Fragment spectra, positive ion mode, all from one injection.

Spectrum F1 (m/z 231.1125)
72.0448 51
74.0240 65 C2H4NO2+ (loss of C11H11N)
95.0492 46
96.0526 31
99.0442 53
100.0474 30
102.0552 28 C4H8NO2+ (loss of C9H7N)
117.0699 39
118.0500 211
130.0652 168 C9H8N+ (loss of C4H7NO2)
137.0597 27
144.0809 89 C10H10N+ (loss of C3H5NO2)
146.0602 117 C9H8NO+ (loss of C4H7NO)
154.0654 62 C11H8N+ (loss of C2H7NO2)
157.0888 29
158.0967 1000 C11H12N+ (loss of C2H3NO2)
159.1012 38
168.0810 191 C12H10N+ (loss of CH5NO2)
177.0913 34
188.0707 323 C11H10NO2+ (loss of C2H5N)
214.0865 285 C13H12NO2+ (loss of NH3)
231.1132 176 C13H15N2O2+ precursor
Assignment: C13H14N2O2, [M+H]+: Tetrahydroharman-3-carboxylic acid or an isomer (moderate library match). CC1NC(C(=O)O)Cc2c1[nH]c1ccccc21. Class: Alkaloids and derivatives / Harmala alkaloids. Retention time: 1.8 min.

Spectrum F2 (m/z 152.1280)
56.9653 75
59.0496 1000 C3H7O+ (loss of C3H11NO2)
67.0546 40 C5H7+ (loss of CH11NO3)
79.0545 61
81.0701 62 C6H9+ (loss of H9NO3)
83.0493 49 C5H7O+ (loss of CH11NO2)
91.0543 58
93.0700 95
95.0492 125
96.0444 47
105.0386 39
107.0492 88
107.0856 92
109.0649 66
110.0603 53
111.0441 256
111.0805 126
117.0911 73 C6H13O2+ (loss of H2O + NH3)
123.0806 39
125.0598 169
134.0964 47
135.0807 52
Assignment: C6H18NO3+; most likely C6H14O3 as [M+NH4]+. No structure assigned. Class: Organooxygen compounds. Estimated probability 0.97. Retention time: 0.6 min.

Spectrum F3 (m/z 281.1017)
55.0184 179 C3H3O+
81.0337 945 C5H5O+
181.0860 117 C10H13O3+ (loss of C4H4O3)
185.0807 94 C9H13O4+ (loss of C5H4O2)
191.0703 209 C11H11O3+ (loss of C3H6O3)
192.0782 136 C11H12O3+•
195.1016 90 C11H15O3+ (loss of C3H2O3)
204.0784 244 C12H12O3+•
206.0573 193 C11H10O4+•
207.1017 96 C12H15O3+ (loss of C2H2O3)
209.0809 159 C11H13O4+ (loss of C3H4O2)
217.0381 161
219.0656 145 C12H11O4+ (loss of C2H6O2)
220.0733 190 C12H12O4+•
221.0812 596 C12H13O4+ (loss of C2H4O2)
223.0962 131 C12H15O4+ (loss of C2H2O2)
234.0891 131 C13H14O4+•
235.0966 231 C13H15O4+ (loss of CH2O2)
248.0675 98
251.0916 99 C13H15O5+ (loss of CH2O)
263.0915 1000 C14H15O5+ (loss of H2O)
281.1006 411 C14H17O6+ precursor
Assignment: The ion is C14H17O6+. Estimated probability 0.99. Retention time: 1.7 min.

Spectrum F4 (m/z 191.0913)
69.0339 116 C4H5O+ (loss of C4H10O4)
87.0442 1000 C4H7O2+ (loss of C4H8O3)
95.0856 36
105.0547 169 C4H9O3+ (loss of C4H6O2)
112.1122 48
130.1228 62
131.0856 24
133.1014 20
134.0966 22
145.1014 22
159.0674 23
167.9771 29
172.1334 28
Assignment: The ion is C8H15O5+. Another ion of the same compound would help confirm this. Estimated probability 0.96. Retention time: 1.7 min.

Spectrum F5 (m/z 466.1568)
57.0340 43 C3H5O+
69.0338 371 C4H5O+
70.0654 22
85.0287 233 C4H5O2+
87.0442 469 C4H7O2+
97.0286 548 C5H5O2+
115.0391 1000 C5H7O3+
127.0391 73 C6H7O3+
133.0497 766 C5H9O4+
134.9308 21
137.0236 139 C7H5O3+
145.0499 69 C6H9O4+
150.0758 142 C5H12NO4+
155.0341 652 C7H7O4+
155.0708 127 C8H11O3+
223.0934 20
Assignment: C18H28NO13+; most likely C18H24O13 as [M+NH4]+. No structure assigned. Estimated probability 0.98. Retention time: 1.1 min.
Candidates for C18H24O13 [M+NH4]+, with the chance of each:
0.13 O=C(OC1OC(COC2OCC(O)(CO)C2O)C(O)C(O)C1O)c1ccc(O)c(O)c1
0.04 O=C(O)c1ccc(O)c(OC2OC(COC3OCC(O)(CO)C3O)C(O)C(O)C2O)c1 (in silico)
0.04 O=C(O)c1ccc(OC2OC(COC3OCC(O)(CO)C3O)C(O)C(O)C2O)c(O)c1 (in silico)
0.79 none of these

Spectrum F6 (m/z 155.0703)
67.0546 622 C5H7+ (loss of C3H4O3)
71.0495 239 C4H7O+ (loss of C4H4O2)
72.9374 207
79.0545 155 C6H7+ (loss of C2H4O3)
81.0701 1000 C6H9+ (loss of C2H2O3)
83.0493 242 C5H7O+ (loss of C3H4O2)
85.0286 167 C4H5O2+ (loss of C4H6O)
85.0650 190 C5H9O+ (loss of C3H2O2)
93.0700 248 C7H9+ (loss of CH2O3)
95.0492 636 C6H7O+ (loss of C2H4O2)
95.0856 424
97.0649 752 C6H9O+ (loss of C2H2O2)
99.0441 662 C5H7O2+ (loss of C3H4O)
109.0649 781 C7H9O+ (loss of CH2O2)
109.1013 221
111.0441 955 C6H7O2+ (loss of C2H4O)
113.9638 401
127.0754 191 C7H11O2+ (loss of CO)
131.9744 214
137.0598 371 C8H9O2+ (loss of H2O)
137.0962 208
155.0705 462 C8H11O3+ precursor
Assignment: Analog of 2-(hydroxymethyl)benzoic acid (O=C(O)c1ccccc1CO); mass difference +2.0157, +H2. So [M+H]+ of C8H10O3. The link is tentative. Retention time: 1.4 min.

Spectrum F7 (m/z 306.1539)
69.0340 49 C4H5O+
81.0337 46 C5H5O+
81.0701 101 C6H9+
83.0858 76 C6H11+
84.0445 39
85.0286 119 C4H5O2+
97.0285 72 C5H5O2+
98.0965 62 C6H12N+
99.0442 46 C5H7O2+
109.0650 51 C7H9O+ (loss of C6H15NO6)
125.0956 36
126.0553 47 C6H8NO2+ (loss of C7H16O5)
126.0914 320 C7H12NO+ (loss of C6H12O6)
127.0391 122 C6H7O3+ (loss of C7H17NO4)
127.0757 57 C7H11O2+ (loss of C6H13NO5)
144.1021 1000 C7H14NO2+ (loss of C6H10O5)
145.0487 37
180.1024 44 C10H14NO2+ (loss of C3H10O5)
199.0633 40
217.0758 53
245.0695 54
306.1557 87 C13H24NO7+ precursor
Assignment: The ion is C13H24NO7+. Estimated probability 0.99. Retention time: 0.9 min.

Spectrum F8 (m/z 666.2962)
71.0859 60 C5H11+
74.0240 505
97.1014 58 C7H13+
99.0805 143 C6H11O+
115.1119 347 C7H15O+
142.1229 635
153.0546 26
185.0811 190 C9H13O4+
188.1283 1000 C9H18NO3+
189.1319 27
Assignment: The ion is best explained as C29H48NO16+. Retention time: 1.6 min.

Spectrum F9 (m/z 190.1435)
56.9653 135
69.0702 173 C5H9+ (loss of C4H11NO3)
81.0702 132 C6H9+ (loss of C3H11NO3)
86.0966 1000 C5H12N+ (loss of C4H8O3)
87.0996 118
97.1013 130 C7H13+ (loss of C2H7NO3)
109.0648 131 C7H9O+ (loss of C2H11NO2)
113.0599 116 C6H9O2+ (loss of C3H11NO)
125.0961 165
130.0653 408
130.1227 209 C7H16NO+ (loss of C2H4O2)
132.1020 643 C6H14NO2+ (loss of C3H6O)
137.0600 127
139.9822 143
143.1177 421
144.1386 235 C8H18NO+ (loss of CH2O2)
146.0601 659
148.1331 211 C7H18NO2+ (loss of C2H2O)
167.9774 248
172.1120 203
172.1333 335 C9H18NO2+ (loss of H2O)
190.1438 227 C9H20NO3+ precursor
Assignment: The ion is C9H20NO3+. Estimated probability 0.96. Retention time: 0.7 min.

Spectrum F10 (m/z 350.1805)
74.0241 165 C2H4NO2+
85.0286 513 C4H5O2+
93.0701 184 C7H9+
97.0285 207 C5H5O2+
107.0855 276 C8H11+
111.0806 210 C7H11O+
114.1278 488 C7H16N+
116.0343 268 C4H6NO3+
125.0964 321
127.0392 237 C6H7O3+
135.0804 422 C9H11O+
142.1228 264 C8H16NO+
145.0497 289 C6H9O4+
153.0913 1000 C9H13O2+ (loss of C6H15NO6)
170.1176 296 C9H16NO2+ (loss of C6H12O6)
171.1017 583 C9H15O3+ (loss of C6H13NO5)
180.0870 370 C6H14NO5+ (loss of C9H14O3)
187.1446 315
188.1284 557 C9H18NO3+ (loss of C6H10O5)
191.0301 173
218.1035 201 C9H16NO5+ (loss of C6H12O3)
314.1587 172 C15H24NO6+ (loss of 2 H2O)
Assignment: The ion is C15H28NO8+. Estimated probability 0.98. Retention time: 0.9 min.

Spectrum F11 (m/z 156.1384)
55.0548 118 C4H7+ (loss of C5H11NO)
56.0500 164 C3H6N+ (loss of C6H12O)
56.9654 99
67.0547 96 C5H7+ (loss of C4H11NO)
69.0703 429 C5H9+ (loss of C4H9NO)
70.0655 81 C4H8N+ (loss of C5H10O)
71.0495 155 C4H7O+ (loss of C5H11N)
72.0447 115 C3H6NO+ (loss of C6H12)
93.0700 137 C7H9+ (loss of C2H9NO)
95.0493 79
95.0856 323 C7H11+ (loss of C2H7NO)
97.0649 240 C6H9O+ (loss of C3H9N)
99.0805 71 C6H11O+ (loss of C3H7N)
109.1012 61 C8H13+ (loss of CH5NO)
111.0806 260 C7H11O+ (loss of C2H7N)
112.1122 688 C7H14N+ (loss of C2H4O)
121.1013 80
128.1435 1000 C8H18N+ (loss of CO)
139.0754 112
139.1118 87 C9H15O+ (loss of NH3)
149.0599 71
156.1385 437 C9H18NO+ precursor
Assignment: The ion is C9H18NO+. Estimated probability 0.98. Retention time: 1.8 min.

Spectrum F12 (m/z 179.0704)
55.0184 27
56.9653 30
58.0657 181
85.0286 59 C4H5O2+ (loss of C6H6O)
91.0543 176 C7H7+ (loss of C3H4O3)
105.0700 50 C8H9+ (loss of C2H2O3)
119.0493 780 C8H7O+ (loss of C2H4O2)
119.0856 61
120.0526 82
121.0649 51 C8H9O+ (loss of C2H2O2)
127.0391 32
133.1013 91
137.0602 30
137.0961 63
147.0442 1000 C9H7O2+ (loss of CH4O)
148.0477 33
151.1120 46
160.0759 136
161.0603 32
161.0963 47
165.0549 36
179.0709 116 C10H11O3+ precursor
Assignment: The ion is C10H11O3+. Class: Cinnamic acids and derivatives. Estimated probability 1.00. Retention time: 1.7 min.

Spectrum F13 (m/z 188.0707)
81.0701 74
86.0966 218
93.0701 34
95.0855 57
99.0805 35
109.0647 54
111.0804 37
118.0652 220 C8H8N+ (loss of C3H2O2)
123.0805 109
141.0909 58
144.0809 177 C10H10N+ (loss of CO2)
146.0602 1000 C9H8NO+ (loss of C2H2O)
147.0634 43
147.1169 82
151.0756 37
153.0913 35
169.0862 40
170.0604 58 C11H8NO+ (loss of H2O)
170.1540 107
171.0653 111
171.1169 34
188.0707 276 C11H10NO2+ precursor
Assignment: The ion is C11H10NO2+. Estimated probability 1.00. Retention time: 1.1 min.

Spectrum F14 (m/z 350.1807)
71.0859 109 C5H11+
74.0240 160 C2H4NO2+
85.0286 115 C4H5O2+
99.0805 179 C6H11O+
114.1278 150 C7H16N+
115.1119 108 C7H15O+
122.0601 298 C7H8NO+
127.0391 138 C6H7O3+
142.1228 318 C8H16NO+
154.0492 127 C7H8NO3+ (loss of C8H20O5)
170.0813 168 C8H12NO3+ (loss of C7H16O5)
172.0606 248 C7H10NO4+ (loss of C8H18O4)
185.0810 163 C9H13O4+ (loss of C6H15NO4)
187.0862 134
188.1283 398 C9H18NO3+ (loss of C6H10O5)
200.0555 162
218.0663 753 C8H12NO6+ (loss of C7H16O2)
220.1335 109 C13H18NO2+ (loss of C2H10O6)
266.1386 684 C14H20NO4+ (loss of CH8O4)
286.1645 127 C14H24NO5+ (loss of CH2O2 + H2O)
314.1594 1000 C15H24NO6+ (loss of 2 H2O)
332.1703 666 C15H26NO7+ (loss of H2O)
Assignment: C15H28NO8+; most likely C15H27NO8 as [M+H]+. No structure assigned. Estimated probability 0.97. Retention time: 1.6 min.

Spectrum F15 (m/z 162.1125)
56.9653 47
69.0339 26
79.0545 25
80.9453 36
81.0701 94 C6H9+ (loss of CH7NO3)
84.9599 262
85.0285 151 C4H5O2+ (loss of C3H11NO)
85.0650 30
97.0285 29
97.0648 27
102.9702 68
109.0649 60 C7H9O+ (loss of 2 H2O + NH3)
115.0755 26
116.9660 96
120.9811 32
127.0754 1000 C7H11O2+ (loss of H2O + NH3)
128.0788 47
130.0462 36
131.0493 35
139.9822 253
143.9967 30
145.0861 40 C7H13O3+ (loss of NH3)
Assignment: C7H16NO3+; most likely C7H12O3 as [M+NH4]+. No structure assigned. Estimated probability 0.96. Retention time: 0.6 min.
Candidates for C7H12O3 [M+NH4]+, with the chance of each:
0.24 5-(2-hydroxypropyl)oxolan-2-one, CC(O)CC1CCC(=O)O1
0.04 3-(oxolan-2-yl)propanoic acid, O=C(O)CCC1CCCO1
0.72 none of these

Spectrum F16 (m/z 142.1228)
55.0548 84 C4H7+ (loss of C4H9NO)
56.9654 108
71.0495 226 C4H7O+ (loss of C4H9N)
71.0859 1000 C5H11+ (loss of C3H5NO)
72.9375 74
79.0182 591
81.0701 204 C6H9+ (loss of C2H7NO)
85.0650 120 C5H9O+ (loss of C3H7N)
88.0233 383
95.0493 225
95.0857 205 C7H11+ (loss of CH5NO)
97.0649 561 C6H9O+ (loss of C2H7N)
97.1012 101 C7H13+ (loss of CH3NO)
98.0682 69
99.0806 521 C6H11O+ (loss of C2H5N)
107.0857 123 C8H11+ (loss of H2O + NH3)
113.0962 89 C7H13O+ (loss of CH3N)
113.9638 187
120.0237 136
123.0805 80
125.0962 96
131.9743 86
Assignment: The ion is C8H16NO+. May be an in-source fragment. Estimated probability 0.99. Retention time: 1.6 min.

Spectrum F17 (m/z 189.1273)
81.0701 32 C6H9+ (loss of C7H8O)
95.0856 44 C7H11+ (loss of C6H6O)
96.0889 59
105.0699 59 C8H9+ (loss of C5H8O)
107.0857 38 C8H11+ (loss of C5H6O)
119.0856 108 C9H11+ (loss of C4H6O)
123.0805 57
124.0839 202
133.0648 32 C9H9O+ (loss of C4H8)
135.0803 33 C9H11O+ (loss of C4H6)
143.0856 43 C11H11+ (loss of C2H6O)
145.1013 212 C11H13+ (loss of C2H4O)
147.0806 44 C10H11O+ (loss of C3H6)
147.1170 178 C11H15+ (loss of C2H2O)
152.0789 79
153.0913 42
156.0935 260 C12H12+•
159.1170 127 C12H15+ (loss of CH2O)
170.0896 33
171.1170 654 C13H15+ (loss of H2O)
174.1043 53
189.1274 1000 C13H17O+ precursor
Assignment: The ion is C13H17O+. Estimated probability 0.99. Retention time: 1.9 min.

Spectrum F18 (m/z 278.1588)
70.0655 228 C4H8N+
81.0702 110 C6H9+ (loss of C6H15NO6)
95.0492 159 C6H7O+ (loss of C6H17NO5)
99.0442 155 C5H7O2+ (loss of C7H17NO4)
100.1122 252 C6H14N+ (loss of C6H10O6)
107.0857 126 C8H11+ (loss of C4H13NO6)
113.0598 139 C6H9O2+ (loss of C6H15NO4)
131.0578 136
149.0234 204 C8H5O3+ (loss of C4H19NO3)
165.0910 257 C10H13O2+ (loss of C2H11NO4)
179.1069 196 C11H15O2+ (loss of CH9NO4)
183.1021 205 C10H15O3+ (loss of C2H9NO3)
195.1024 254 C11H15O3+ (loss of CH9NO3)
196.1329 189 C11H18NO2+ (loss of CH6O4)
206.0702 114
207.1015 330 C12H15O3+ (loss of H9NO3)
214.1441 1000 C11H20NO3+ (loss of CH2O2 + H2O)
225.1120 318 C12H17O4+ (loss of 2 H2O + NH3)
232.1557 217 C11H22NO4+ (loss of CH2O2)
242.1384 534 C12H20NO4+ (loss of 2 H2O)
243.1227 389 C12H19O5+ (loss of H2O + NH3)
260.1482 736 C12H22NO5+ (loss of H2O)
Assignment: The ion is C12H24NO6+. Estimated probability 0.98. Retention time: 0.9 min.

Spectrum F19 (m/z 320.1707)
71.0859 203 C5H11+
80.0497 91 C5H6N+
85.0287 124 C4H5O2+
95.0495 184 C6H7O+
97.0650 96 C6H9O+
99.0441 97 C5H7O2+
99.0804 222 C6H11O+
107.0859 93 C8H11+
109.0648 126 C7H9O+
132.0655 1000 C5H10NO3+ (loss of C9H16O4)
137.0602 85 C8H9O2+ (loss of C6H17NO5)
141.0909 89 C8H13O2+ (loss of C6H13NO5)
150.0761 119 C5H12NO4+ (loss of C9H14O3)
151.1122 735 C10H15O+ (loss of C4H11NO6)
153.0915 94 C9H13O2+ (loss of C5H13NO5)
158.1176 365 C8H16NO2+ (loss of C6H10O5)
188.0560 258 C7H10NO5+ (loss of C7H16O2)
221.1174 112 C13H17O3+ (loss of CH9NO4)
267.1232 89 C14H19O5+ (loss of 2 H2O + NH3)
284.1499 263 C14H22NO5+ (loss of 2 H2O)
302.1594 296 C14H24NO6+ (loss of H2O)
320.1714 378 C14H26NO7+ precursor
Assignment: The ion is C14H26NO7+. Estimated probability 0.97. Retention time: 1.2 min.

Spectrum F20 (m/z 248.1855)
70.0655 295
81.0703 278 C6H9+ (loss of C6H17NO4)
85.0651 643 C5H9O+ (loss of C7H17NO3)
86.0965 247
93.0700 243 C7H9+ (loss of C5H17NO4)
95.0493 236 C6H7O+ (loss of C6H19NO3)
107.0857 343 C8H11+ (loss of C4H15NO4)
109.0648 344 C7H9O+ (loss of C5H17NO3)
111.0807 209 C7H11O+ (loss of C5H15NO3)
125.0963 409
135.0807 285 C9H11O+ (loss of C3H15NO3)
137.0600 427
141.0546 298
149.0959 317 C10H13O+ (loss of C2H13NO3)
153.0914 357 C9H13O2+ (loss of C3H13NO2)
155.0708 239
167.1068 1000 C10H15O2+ (loss of C2H11NO2)
172.1332 238 C9H18NO2+ (loss of C3H8O2)
185.1174 296 C10H17O3+ (loss of C2H9NO)
195.1018 813
213.1123 468
221.0759 320
Assignment: The ion is C12H26NO4+. Estimated probability 0.98. Retention time: 1.2 min.

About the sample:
Organism or sample type: Homo sapiens
Instrument: Q Exactive
Method: C18 positive ESI, Q Exactive
Material: feces
Clinical group: healthy
Extract: ethanol-water (9:1)
Dataset: Amerindians UrbanizationGradient
MassIVE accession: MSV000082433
